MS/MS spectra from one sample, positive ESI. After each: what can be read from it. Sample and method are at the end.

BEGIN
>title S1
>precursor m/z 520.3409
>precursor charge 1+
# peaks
86.098 39 (C5H12N+); 104.108 149 (C5H14NO+)
125.000 70 (C2H6O4P+); 184.073 748 (C5H15NO4P+)
258.111 32; 337.275 53 (C21H37O3+)
502.330 472 (C26H49NO6P+ loss of H2O); 518.680 50
520.339 1000 (precursor)
END
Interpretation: Lipid: LPC 18:2 (C26H50NO7P, [M+H]+). Elutes at 78 s.

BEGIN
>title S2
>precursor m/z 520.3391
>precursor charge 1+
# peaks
86.098 16 (C5H12N+); 104.108 81 (C5H14NO+)
125.000 20 (C2H6O4P+); 184.074 385
498.349 20; 502.331 143 (C26H49NO6P+ loss of H2O)
518.678 18; 520.341 1000 (precursor)
END
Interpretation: [M+H]+ of LPC 18:2, C26H50NO7P (rule-based lipid annotation). Elutes at 88 s.

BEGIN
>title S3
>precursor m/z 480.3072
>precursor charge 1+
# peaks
133.085 55 (C6H13O3+); 177.113 53 (C8H17O4+)
239.149 646; 339.290 1000 (C21H39O3+)
407.337 343; 424.365 426
462.300 78 (C23H45NO6P+ loss of H2O); 480.312 642 (precursor)
END
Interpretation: Lipid: LPE 18:1 (C23H46NO7P, [M+H]+). Elutes at 106 s.

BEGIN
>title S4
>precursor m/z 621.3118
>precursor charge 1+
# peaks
215.144 21 (C15H19O+); 223.053 76
271.207 52 (C19H27O+); 279.116 73
335.179 77; 397.062 23 (C17H19O7P2+)
433.156 26 (C19H31O7P2+); 453.125 120 (C21H27O7P2+)
509.188 414 (C25H35O7P2+); 565.251 255 (C29H43O7P2+ loss of C4H8)
621.312 1000 (precursor)
END
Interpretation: Likely formula C33H50O7P2 ([M+H]+, ion C33H51O7P2+). Elutes at 282 s.
Chance of each structure for C33H50O7P2 [M+H]+: 30% CC(C)(C)c1ccc(OP2OCC3(CO2)COP(=O)(Oc2ccc(C(C)(C)C)cc2C(C)(C)C)OC3)c(C(C)(C)C)c1 | 4% CC(C)(C)c1ccc(OP2(=O)OCC3(CO2)COP(=O)(c2ccc(C(C)(C)C)cc2C(C)(C)C)OC3)c(C(C)(C)C)c1 (in silico) | 66% other

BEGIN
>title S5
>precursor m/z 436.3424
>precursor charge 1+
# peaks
149.023 1000 (C8H5O3+); 150.028 116
151.027 65; 167.032 189
279.160 170 (C16H23O4+); 391.284 606 (C24H39O4+ loss of C2H7N)
393.287 76; 393.333 188
419.164 46; 436.344 544 (precursor)
END
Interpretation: Likely formula C26H42O4 ([M+NH4]+, ion C26H46NO4+). Elutes at 314 s.

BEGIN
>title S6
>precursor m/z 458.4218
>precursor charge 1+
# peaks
71.087 10 (C5H11+); 129.055 17 (C6H9O3+)
156.138 68 (C9H18NO+); 174.148 208 (C9H20NO2+)
222.809 11; 222.908 23
227.185 40; 325.312 136 (C21H41O2+)
441.380 32; 458.421 1000 (precursor)
END
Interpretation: Likely formula C27H55NO4 ([M+H]+, ion C27H56NO4+). Likely class: Fatty Acyls. Elutes at 318 s.
Chance of each structure for C27H55NO4 [M+H]+: 10% CCCCCCCCCCCCCCCCCC(=O)OC(C)CN(CC(C)O)CC(C)O (in silico) | 90% other

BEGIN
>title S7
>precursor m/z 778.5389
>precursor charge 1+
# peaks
184.074 445 (C5H15NO4P+); 689.560 566
778.539 1000 (precursor)
END
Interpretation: Level 3: PC 36:6 | C44H76NO8P | [M+H]+. Only the total of carbons and double bonds is known. Elutes at 330 s.

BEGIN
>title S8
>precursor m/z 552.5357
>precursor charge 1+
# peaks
252.270 79 (C17H34N+); 264.270 950 (C18H34N+)
282.281 121 (C18H36NO+); 516.517 111 (C35H66NO+ loss of 2 H2O)
534.527 1000 (C35H68NO2+ loss of H2O); 552.538 161 (precursor)
END
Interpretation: ceramide; Cer 18:1;O2/17:0; C35H69NO3; [M+H]+. Double-bond positions are not determined. Elutes at 428 s.

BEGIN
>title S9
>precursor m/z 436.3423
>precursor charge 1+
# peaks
57.071 49 (C4H9+); 71.086 77 (C5H11+)
113.130 92; 149.023 1000 (C8H5O3+)
167.036 151; 391.286 604 (C24H39O4+ loss of C2H7N)
436.344 394 (precursor)
END
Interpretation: Likely formula C26H42O4 ([M+NH4]+, ion C26H46NO4+). Likely class: Benzene and substituted derivatives. Elutes at 476 s.

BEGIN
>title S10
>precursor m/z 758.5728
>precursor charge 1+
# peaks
184.073 348 (C5H15NO4P+); 264.265 18
579.535 37 (C37H71O4+); 617.190 18
630.617 62; 694.543 20 (C37H77NO8P+ loss of C5H4)
706.683 165; 712.575 18
712.694 17; 735.568 45
735.734 228; 758.571 1000 (precursor)
END
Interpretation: PC 34:2, C42H80NO8P, [M+H]+; phosphatidylcholine by its class-specific fragments. Elutes at 511 s.

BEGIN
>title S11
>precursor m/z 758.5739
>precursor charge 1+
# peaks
184.073 309 (C5H15NO4P+); 478.377 22
478.392 28 (C29H52NO4+); 492.401 36
498.147 22; 557.163 93
616.177 425; 676.230 41
758.570 1000 (precursor)
END
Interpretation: Fragments are those of a phosphatidylcholine. Mass fits PC 34:2, C42H80NO8P, as [M+H]+. Elutes at 573 s.

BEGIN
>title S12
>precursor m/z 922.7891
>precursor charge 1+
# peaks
203.180 40 (C15H23+); 269.228 52 (C20H29+)
287.238 81 (C20H31O+); 337.276 64 (C21H37O3+)
339.291 71 (C21H39O3+); 599.506 46 (C39H67O4+)
601.520 882 (C39H69O4+); 623.506 337 (C41H67O4+)
625.522 298 (C41H69O4+); 887.755 37 (C59H99O5+ loss of H2O + NH3)
905.764 331 (C59H101O6+ loss of NH3); 922.786 1000 (precursor)
END
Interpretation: Level 3: TG 56:7 | C59H100O6 | [M+NH4]+. Elutes at 614 s.

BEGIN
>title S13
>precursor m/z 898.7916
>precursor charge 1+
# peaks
269.227 27 (C20H29+); 287.238 45 (C20H31O+)
313.275 28 (C19H37O3+); 339.291 31 (C21H39O3+)
575.505 36 (C37H67O4+); 577.521 637 (C37H69O4+)
599.505 125 (C39H67O4+); 625.521 168 (C41H69O4+)
881.763 117 (C57H101O6+ loss of NH3); 898.786 1000 (precursor)
END
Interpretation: Lipid: TG 54:5 (C57H100O6, [M+NH4]+). Elutes at 626 s.

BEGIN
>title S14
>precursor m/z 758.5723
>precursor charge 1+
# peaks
184.074 266 (C5H15NO4P+); 257.227 24 (C19H29+)
301.289 29 (C22H37+); 369.353 413 (C27H45+)
383.367 287 (C28H47+); 666.641 34
682.646 57; 682.684 23
746.556 50; 746.647 24
746.681 115; 758.571 1000 (precursor)
END
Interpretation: Lipid: PC 34:2 (C42H80NO8P, [M+H]+). Sum composition; the individual chains are not resolved. Elutes at 672 s.

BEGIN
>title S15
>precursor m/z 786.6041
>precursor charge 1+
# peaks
184.073 385 (C5H15NO4P+); 369.353 102 (C27H45+)
383.367 61 (C28H47+); 682.656 27
758.571 473 (C42H81NO8P+ loss of C2H4); 758.847 23
786.600 1000 (precursor)
END
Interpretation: phosphatidylcholine; PC 36:2; C44H84NO8P; [M+H]+. Elutes at 672 s.

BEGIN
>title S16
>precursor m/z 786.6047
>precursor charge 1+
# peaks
184.073 322 (C5H15NO4P+); 413.263 64
475.297 16; 492.304 20
492.407 48 (C30H54NO4+); 498.152 21
557.162 80; 616.176 381
616.461 30; 786.605 1000 (precursor)
END
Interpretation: [M+H]+ of PC 36:2, C44H84NO8P (rule-based lipid annotation). Elutes at 682 s.

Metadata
Sample origin: Mus musculus
Material: plasma
Time: 10 months
Treatment: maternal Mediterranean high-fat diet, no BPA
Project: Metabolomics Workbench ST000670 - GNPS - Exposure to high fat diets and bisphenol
